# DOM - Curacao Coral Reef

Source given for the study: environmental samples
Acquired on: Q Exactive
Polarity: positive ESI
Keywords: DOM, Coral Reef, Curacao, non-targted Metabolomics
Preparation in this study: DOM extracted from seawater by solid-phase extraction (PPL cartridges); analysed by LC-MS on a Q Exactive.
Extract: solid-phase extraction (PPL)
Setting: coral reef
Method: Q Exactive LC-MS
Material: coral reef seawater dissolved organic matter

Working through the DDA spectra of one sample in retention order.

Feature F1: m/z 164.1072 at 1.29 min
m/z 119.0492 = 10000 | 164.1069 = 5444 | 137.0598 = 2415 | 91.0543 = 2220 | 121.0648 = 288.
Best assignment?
Composition C10H14NO+; not identified further. Estimated probability 1.00.
Structure candidates for C10H15NO2 [M+H-H2O]+, most likely first: N,N-Dimethyldopamine, CN(C)CCc1ccc(O)c(O)c1 (0.20) | none of these (0.80)
Assigned peaks: 91.0543: C7H7+ (loss of C3H7NO) | 119.0492: C8H7O+ (loss of C2H7N) | 164.1069: C10H14NO+ (precursor)

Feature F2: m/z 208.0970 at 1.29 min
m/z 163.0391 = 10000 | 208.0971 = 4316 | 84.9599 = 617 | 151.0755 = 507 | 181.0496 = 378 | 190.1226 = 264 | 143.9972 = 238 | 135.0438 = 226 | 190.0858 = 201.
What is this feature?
Composition C11H14NO3+; not identified further. Estimated probability 0.99.
Assigned peaks: 151.0755: C9H11O2+ (loss of C2H3NO) | 163.0391: C9H7O3+ (loss of C2H7N) | 208.0971: C11H14NO3+ (precursor)

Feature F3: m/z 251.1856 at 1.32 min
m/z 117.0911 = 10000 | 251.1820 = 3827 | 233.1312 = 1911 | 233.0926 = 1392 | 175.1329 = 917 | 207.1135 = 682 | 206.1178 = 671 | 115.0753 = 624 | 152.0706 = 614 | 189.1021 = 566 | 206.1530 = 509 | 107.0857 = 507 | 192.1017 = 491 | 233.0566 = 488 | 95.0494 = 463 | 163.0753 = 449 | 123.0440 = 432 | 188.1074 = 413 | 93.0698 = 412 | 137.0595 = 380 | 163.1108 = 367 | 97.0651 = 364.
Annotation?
Likely formula C12H26O5 ([M+H]+, ion C12H27O5+). Estimated probability 0.92.
Structure candidates for C12H26O5 [M+H]+, most likely first: Tetrapropylene glycol, CC(O)COC(C)COC(C)COC(C)CO (0.13) | 3-[3-[3-(3-hydroxypropoxy)propoxy]propoxy]propan-1-ol, OCCCOCCCOCCCOCCCO (0.06) | CC(O)COC(C)COCC(C)OCC(C)O (0.04) | CC(O)COCC(C)OC(C)COCC(C)O (0.04) | none of these (0.73)
Assigned peaks: 93.0698: C7H9+ (loss of C5H18O5) | 95.0494: C6H7O+ (loss of C6H20O4) | 107.0857: C8H11+ (loss of C4H16O5) | 115.0753: C6H11O2+ (loss of C6H16O3) | 117.0911: C6H13O2+ (loss of C6H14O3) | 175.1329: C9H19O3+ (loss of C3H8O2)

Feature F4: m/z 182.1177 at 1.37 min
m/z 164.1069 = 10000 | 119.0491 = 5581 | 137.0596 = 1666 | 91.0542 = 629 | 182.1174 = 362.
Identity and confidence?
Likely formula C10H15NO2 ([M+H]+, ion C10H16NO2+). Estimated probability 0.99.
Structure candidates for C10H15NO2 [M+H]+, most likely first: Etilefrine, CCNCC(O)c1cccc(O)c1 (0.29) | none of these (0.71)
Assigned peaks: 91.0542: C7H7+ (loss of C3H9NO2) | 119.0491: C8H7O+ (loss of C2H9NO) | 137.0596: C8H9O2+ (loss of C2H7N) | 164.1069: C10H14NO+ (loss of H2O) | 182.1174: C10H16NO2+ (precursor)

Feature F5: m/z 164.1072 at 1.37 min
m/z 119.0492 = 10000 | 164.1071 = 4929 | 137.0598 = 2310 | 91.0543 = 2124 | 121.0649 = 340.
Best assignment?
Composition C10H14NO+; not identified further. Estimated probability 1.00.
Structure candidates for C10H15NO2 [M+H-H2O]+, most likely first: N,N-Dimethyldopamine, CN(C)CCc1ccc(O)c(O)c1 (0.20) | none of these (0.80)
Assigned peaks: 91.0543: C7H7+ (loss of C3H7NO) | 119.0492: C8H7O+ (loss of C2H7N) | 164.1071: C10H14NO+ (precursor)
